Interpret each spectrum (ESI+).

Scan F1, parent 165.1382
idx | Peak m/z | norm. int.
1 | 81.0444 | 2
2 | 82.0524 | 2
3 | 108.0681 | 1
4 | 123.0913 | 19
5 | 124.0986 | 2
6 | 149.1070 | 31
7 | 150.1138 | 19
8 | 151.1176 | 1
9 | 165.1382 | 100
Peaks explained: 149.1070 C9H13N2+, 123.0913 C7H11N2+, 81.0444 C4H5N2+. Ion C10H17N2+, likely [M+H]+ of C10H16N2; structure open. Estimated probability 0.93. Retention 1.6 min.
Structure candidates for C10H16N2 [M+H]+, most likely first: 7% CC(C)c1cnc2n1CCCC2; 4% 2,5-Diisopropyl-pyrazine, CC(C)c1cnc(C(C)C)cn1; 89% not listed

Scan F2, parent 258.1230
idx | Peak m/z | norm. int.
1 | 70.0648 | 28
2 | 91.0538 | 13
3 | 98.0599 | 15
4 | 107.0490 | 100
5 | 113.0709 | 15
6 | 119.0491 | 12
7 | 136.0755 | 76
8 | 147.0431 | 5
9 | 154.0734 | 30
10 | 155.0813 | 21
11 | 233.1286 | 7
Fragment formulas: 155.0813 C7H11N2O2+, 136.0755 C8H10NO+, 113.0709 C5H9N2O+, 107.0490 C7H7O+, 98.0599 C5H8NO+, 70.0648 C4H8N+. The ion is C14H16N3O2+. Estimated probability 0.96. Retention 1.7 min.

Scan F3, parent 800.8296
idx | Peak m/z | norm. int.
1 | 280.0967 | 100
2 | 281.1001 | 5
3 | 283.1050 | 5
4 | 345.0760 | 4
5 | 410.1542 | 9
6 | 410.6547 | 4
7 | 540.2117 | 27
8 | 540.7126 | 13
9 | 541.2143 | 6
Not annotated. Retention 1.9 min.

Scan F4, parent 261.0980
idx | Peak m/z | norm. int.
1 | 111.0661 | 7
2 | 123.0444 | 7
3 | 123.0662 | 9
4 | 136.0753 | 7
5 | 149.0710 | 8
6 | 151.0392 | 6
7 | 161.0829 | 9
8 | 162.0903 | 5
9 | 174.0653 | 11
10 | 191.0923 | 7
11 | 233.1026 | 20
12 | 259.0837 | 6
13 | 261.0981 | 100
Fragment formulas: 233.1026 C11H13N4O2+, 174.0653 C9H8N3O+. Ion C12H13N4O3+, likely [M+H]+ of C12H12N4O3; structure open. Estimated probability 0.94. Retention 3.0 min.
Structure candidates for C12H12N4O3 [M+H]+, most likely first: 16% Nc1ncc(Cc2cc(O)c(C=O)c(O)c2)c(N)n1 (in silico); 84% not listed

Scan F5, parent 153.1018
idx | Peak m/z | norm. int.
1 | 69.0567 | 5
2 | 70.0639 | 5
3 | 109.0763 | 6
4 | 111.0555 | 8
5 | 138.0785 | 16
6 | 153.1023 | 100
Main product ions: 111.0555 C5H7N2O+, 109.0763 C6H9N2+, 70.0639 C4H8N+. Ion C8H13N2O+, likely [M+H]+ of C8H12N2O; structure open. Likely class: Diazines. Estimated probability 0.99. Retention 3.2 min.
Structure candidates for C8H12N2O [M+H]+, most likely first: 30% 2-isopropyl-3-methoxypyrazine, COc1nccnc1C(C)C; 19% 6-methyl-3-propan-2-yl-1H-pyrazin-2-one, Cc1cnc(C(C)C)c(=O)[nH]1; 10% 2-isopropyl-6-methoxypyrazine, COc1cncc(C(C)C)n1; 7% 2-Isopropyl-5-methoxypyrazine, COc1cnc(C(C)C)cn1; 4% Cc1nc(C(C)C)ncc1O (in silico); 30% not listed

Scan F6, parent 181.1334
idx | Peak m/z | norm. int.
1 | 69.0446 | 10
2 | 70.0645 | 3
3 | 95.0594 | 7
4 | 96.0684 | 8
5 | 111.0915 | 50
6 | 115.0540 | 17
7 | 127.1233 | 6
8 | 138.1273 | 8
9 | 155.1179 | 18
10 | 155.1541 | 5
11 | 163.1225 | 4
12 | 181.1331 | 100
Fragments: 155.1179 C8H15N2O+, 138.1273 C9H16N+, 111.0915 C6H11N2+, 69.0446 C3H5N2+. Ion C10H17N2O+, likely [M+H]+ of C10H16N2O; structure open. Estimated probability 0.90. Retention 3.2 min.
Structure candidates for C10H16N2O [M+H]+, most likely first: 12% 2-(2-propan-2-ylimidazol-1-yl)cyclobutan-1-ol, CC(C)c1nccn1C1CCC1O; 88% not listed

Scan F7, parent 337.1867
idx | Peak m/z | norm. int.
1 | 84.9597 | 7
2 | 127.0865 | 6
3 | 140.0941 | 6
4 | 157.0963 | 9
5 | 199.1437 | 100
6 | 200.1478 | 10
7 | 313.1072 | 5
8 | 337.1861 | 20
Unknown. Retention 3.2 min.

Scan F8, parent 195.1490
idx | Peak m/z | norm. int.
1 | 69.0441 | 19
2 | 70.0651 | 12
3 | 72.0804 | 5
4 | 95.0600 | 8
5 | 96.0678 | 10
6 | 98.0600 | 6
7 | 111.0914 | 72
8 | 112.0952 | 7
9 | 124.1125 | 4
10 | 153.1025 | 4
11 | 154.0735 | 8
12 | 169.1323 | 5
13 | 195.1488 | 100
Main product ions: 111.0914 C6H11N2+, 69.0441 C3H5N2+. The ion is C11H19N2O+. Estimated probability 1.00. Retention 4.8 min.

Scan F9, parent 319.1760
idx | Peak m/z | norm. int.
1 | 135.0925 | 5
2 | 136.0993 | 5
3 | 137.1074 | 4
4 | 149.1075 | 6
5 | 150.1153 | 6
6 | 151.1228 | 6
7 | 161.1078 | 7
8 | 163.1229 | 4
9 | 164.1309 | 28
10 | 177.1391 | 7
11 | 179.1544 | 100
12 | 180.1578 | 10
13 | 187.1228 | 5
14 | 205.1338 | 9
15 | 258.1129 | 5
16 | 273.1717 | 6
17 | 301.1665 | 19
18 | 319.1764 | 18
Ion C16H23N4O3+, likely [M+H]+ of C16H22N4O3; structure open. Estimated probability 0.72. Retention 5.0 min.

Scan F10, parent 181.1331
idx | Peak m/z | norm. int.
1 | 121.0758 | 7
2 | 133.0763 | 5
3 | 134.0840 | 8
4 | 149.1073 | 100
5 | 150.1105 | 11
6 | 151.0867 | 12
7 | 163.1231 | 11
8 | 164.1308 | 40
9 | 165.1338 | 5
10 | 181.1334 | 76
Main product ions: 151.0867 C8H11N2O+, 149.1073 C9H13N2+. Ion C10H17N2O+, likely [M+H]+ of C10H16N2O; structure open. Estimated probability 0.91. Retention 5.1 min.
Structure candidates for C10H16N2O [M+H]+, most likely first: 36% 1-oxido-2,5-di(propan-2-yl)pyrazin-1-ium, CC(C)c1c[n+]([O-])c(C(C)C)cn1; 64% not listed

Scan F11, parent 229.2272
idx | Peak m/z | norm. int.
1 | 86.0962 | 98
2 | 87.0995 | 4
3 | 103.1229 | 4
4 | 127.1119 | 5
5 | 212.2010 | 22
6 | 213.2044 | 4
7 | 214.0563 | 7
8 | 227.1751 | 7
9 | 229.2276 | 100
Fragments: 212.2010 C13H26NO+, 127.1119 C8H15O+, 86.0962 C5H12N+. Ion C13H29N2O+, likely [M+H]+ of C13H28N2O; structure open. Likely class: Carboximidic acids and derivatives. Estimated probability 0.98. Retention 5.4 min.
Structure candidates for C13H28N2O [M+H]+, most likely first: 18% N-(5-aminopentyl)octanamide, CCCCCCCC(=O)NCCCCCN (in silico); 82% not listed

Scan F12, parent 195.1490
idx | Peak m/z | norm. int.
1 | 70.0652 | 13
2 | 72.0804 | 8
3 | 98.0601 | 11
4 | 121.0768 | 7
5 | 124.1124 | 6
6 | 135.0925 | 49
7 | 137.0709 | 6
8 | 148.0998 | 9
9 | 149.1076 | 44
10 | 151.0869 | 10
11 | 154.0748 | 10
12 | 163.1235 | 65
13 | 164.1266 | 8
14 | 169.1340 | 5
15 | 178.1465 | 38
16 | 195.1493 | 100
Main product ions: 163.1235 C10H15N2+, 151.0869 C8H11N2O+, 149.1076 C9H13N2+, 135.0925 C8H11N2+, 98.0601 C5H8NO+, 70.0652 C4H8N+. The ion is C11H19N2O+. Likely class: Diazines. Estimated probability 1.00. Retention 6.2 min.

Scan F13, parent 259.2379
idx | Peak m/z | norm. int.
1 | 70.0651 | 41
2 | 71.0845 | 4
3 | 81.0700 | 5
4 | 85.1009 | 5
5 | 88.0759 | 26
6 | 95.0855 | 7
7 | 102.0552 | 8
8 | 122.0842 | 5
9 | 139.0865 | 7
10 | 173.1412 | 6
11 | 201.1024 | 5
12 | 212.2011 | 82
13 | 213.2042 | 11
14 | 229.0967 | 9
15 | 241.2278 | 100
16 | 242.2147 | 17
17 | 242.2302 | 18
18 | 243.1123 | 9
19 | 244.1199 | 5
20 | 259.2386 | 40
Fragment formulas: 241.2278 C14H29N2O+, 212.2011 C13H26NO+, 88.0759 C4H10NO+, 70.0651 C4H8N+. Ion C14H31N2O2+, likely [M+H]+ of C14H30N2O2; structure open. Estimated probability 0.88. Retention 6.7 min.

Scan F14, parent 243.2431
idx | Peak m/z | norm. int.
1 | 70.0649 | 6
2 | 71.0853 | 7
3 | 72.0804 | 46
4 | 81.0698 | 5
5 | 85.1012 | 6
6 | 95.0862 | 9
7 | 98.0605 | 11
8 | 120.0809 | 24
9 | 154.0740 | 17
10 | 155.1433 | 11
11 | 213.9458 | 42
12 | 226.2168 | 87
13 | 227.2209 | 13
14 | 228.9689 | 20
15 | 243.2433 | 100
Fragment formulas: 226.2168 C14H28NO+, 72.0804 C4H10N+. Ion C14H31N2O+, likely [M+H]+ of C14H30N2O; structure open. Estimated probability 0.98. Retention 7.0 min.

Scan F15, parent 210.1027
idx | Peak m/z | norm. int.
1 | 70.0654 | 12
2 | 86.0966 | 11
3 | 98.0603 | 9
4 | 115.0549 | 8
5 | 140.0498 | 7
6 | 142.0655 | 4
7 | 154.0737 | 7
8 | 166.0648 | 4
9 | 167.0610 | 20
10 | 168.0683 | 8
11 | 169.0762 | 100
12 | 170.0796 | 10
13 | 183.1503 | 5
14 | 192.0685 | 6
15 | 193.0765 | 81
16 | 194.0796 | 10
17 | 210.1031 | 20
Peaks explained: 193.0765 C13H9N2+, 169.0762 C11H9N2+, 167.0610 C11H7N2+, 115.0549 C9H7+. The ion is C13H12N3+. Estimated probability 1.00. Retention 7.1 min.

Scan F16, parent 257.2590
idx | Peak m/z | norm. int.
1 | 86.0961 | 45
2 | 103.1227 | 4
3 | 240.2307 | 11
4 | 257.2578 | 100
Main product ions: 240.2307 C15H30NO+, 86.0961 C5H12N+. Ion C15H33N2O+, likely [M+H]+ of C15H32N2O; structure open. Likely class: Fatty Acyls. Estimated probability 0.99. Retention 7.2 min.
Structure candidates for C15H32N2O [M+H]+, most likely first: 18% N-(5-aminopentyl)decanamide, CCCCCCCCCC(=O)NCCCCCN (in silico); 82% not listed

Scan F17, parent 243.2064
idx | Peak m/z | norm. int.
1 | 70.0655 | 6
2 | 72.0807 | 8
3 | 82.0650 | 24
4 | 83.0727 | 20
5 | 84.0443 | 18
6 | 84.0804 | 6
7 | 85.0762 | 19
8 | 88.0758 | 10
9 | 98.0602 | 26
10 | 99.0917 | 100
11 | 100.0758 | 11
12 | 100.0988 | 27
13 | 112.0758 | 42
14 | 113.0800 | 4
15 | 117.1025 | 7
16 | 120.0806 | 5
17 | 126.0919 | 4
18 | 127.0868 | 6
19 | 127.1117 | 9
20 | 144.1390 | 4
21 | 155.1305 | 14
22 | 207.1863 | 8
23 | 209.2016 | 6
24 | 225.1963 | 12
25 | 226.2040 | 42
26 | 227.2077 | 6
Assigned ions: 112.0758 C6H10NO+, 99.0917 C5H11N2+, 98.0602 C5H8NO+, 82.0650 C5H8N+. Ion formula probably C13H27N2O2+. Estimated probability 0.75. Retention 8.4 min.

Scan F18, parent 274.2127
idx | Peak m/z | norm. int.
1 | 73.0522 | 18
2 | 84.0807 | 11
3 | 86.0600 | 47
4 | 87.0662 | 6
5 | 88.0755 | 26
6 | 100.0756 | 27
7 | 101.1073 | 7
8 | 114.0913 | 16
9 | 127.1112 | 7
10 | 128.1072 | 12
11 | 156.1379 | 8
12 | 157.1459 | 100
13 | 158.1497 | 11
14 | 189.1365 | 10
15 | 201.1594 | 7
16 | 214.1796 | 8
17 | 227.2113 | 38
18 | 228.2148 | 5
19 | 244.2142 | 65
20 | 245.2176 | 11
Fragments: 100.0756 C5H10NO+, 86.0600 C4H8NO+. Putatively Fragin (C13H27N3O3, [M+H]+): CC(C)C(CNC(=O)CCCCCCC)[N+]([O-])=NO. Class: Organic nitrogen compounds > Organonitrogen compounds. Retention 8.7 min.

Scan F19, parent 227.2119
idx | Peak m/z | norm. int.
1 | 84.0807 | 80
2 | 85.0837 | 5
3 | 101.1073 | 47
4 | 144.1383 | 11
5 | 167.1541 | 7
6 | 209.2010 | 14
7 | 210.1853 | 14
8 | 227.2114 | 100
Fragments: 210.1853 C13H24NO+, 101.1073 C5H13N2+, 84.0807 C5H10N+. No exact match. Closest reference: a known compound, CCCCCCCC(=O)NCCCCCN ([M+H]+ 229.2274), shifted by -2.0157 (-H2). Formula C13H26N2O, [M+H]+. Suggests two fewer hydrogens (one more ring or double bond). The formula is firmer than the structure. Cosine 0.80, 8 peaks. Possibly an in-source product of F18. Retention 8.7 min.

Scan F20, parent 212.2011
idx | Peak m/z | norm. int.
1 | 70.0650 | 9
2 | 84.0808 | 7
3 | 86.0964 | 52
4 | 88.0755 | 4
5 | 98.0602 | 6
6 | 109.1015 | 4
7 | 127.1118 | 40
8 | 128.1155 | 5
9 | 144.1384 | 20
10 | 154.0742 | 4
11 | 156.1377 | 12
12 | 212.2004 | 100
Fragments: 156.1377 C9H18NO+, 144.1384 C8H18NO+, 127.1118 C8H15O+, 86.0964 C5H12N+, 84.0808 C5H10N+, 70.0650 C4H8N+. Ion C13H26NO+, likely [M+H]+ of C13H25NO; structure open. Estimated probability 0.93. Retention 8.9 min.
Structure candidates for C13H25NO [M+H]+, most likely first: 12% C=CCCCNC(=O)CCCCCCC (in silico); 4% 1-(2-methylpyrrolidin-1-yl)octan-1-one, CCCCCCCC(=O)N1CCCC1C; 84% not listed

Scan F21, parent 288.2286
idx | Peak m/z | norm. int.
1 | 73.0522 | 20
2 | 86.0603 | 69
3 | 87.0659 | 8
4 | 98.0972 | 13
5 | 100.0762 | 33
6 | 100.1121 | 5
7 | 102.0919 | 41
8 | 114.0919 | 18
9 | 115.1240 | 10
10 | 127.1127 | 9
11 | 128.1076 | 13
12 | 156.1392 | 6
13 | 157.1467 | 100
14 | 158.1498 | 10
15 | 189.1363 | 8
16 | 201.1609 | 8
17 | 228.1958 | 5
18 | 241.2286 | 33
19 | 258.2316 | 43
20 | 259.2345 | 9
Main product ions: 102.0919 C5H12NO+, 100.0762 C5H10NO+, 86.0603 C4H8NO+. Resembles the [M+H]+ spectrum of Fragin (CCCCCCCC(=O)NCC(C(C)C)[N+]([O-])=NO, m/z 274.2125); the precursor differs by +CH2. Likely C14H29N3O3, observed as [M+H]+. Suggests one more CH2 (methylated form or homolog). Retention 9.6 min.

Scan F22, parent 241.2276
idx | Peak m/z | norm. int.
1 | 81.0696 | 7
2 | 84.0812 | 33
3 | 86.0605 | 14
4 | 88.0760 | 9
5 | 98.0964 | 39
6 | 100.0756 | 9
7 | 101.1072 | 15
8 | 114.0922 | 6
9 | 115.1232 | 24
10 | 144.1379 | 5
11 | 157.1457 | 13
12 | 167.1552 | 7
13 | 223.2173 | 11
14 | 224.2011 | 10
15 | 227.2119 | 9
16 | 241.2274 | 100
Assigned ions: 115.1232 C6H15N2+, 101.1072 C5H13N2+, 98.0964 C6H12N+, 84.0812 C5H10N+. Ion formula probably C14H29N2O+. Estimated probability 0.78. Retention 9.8 min.

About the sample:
Sample origin: Burkholderia
MS platform: impact
Sample metadata: extract: ethyl acetate; medium: LB; strain: Burkholderia cenocepacia K56-2; time: 24 h
Project: Burkholderia trimethoprim LB
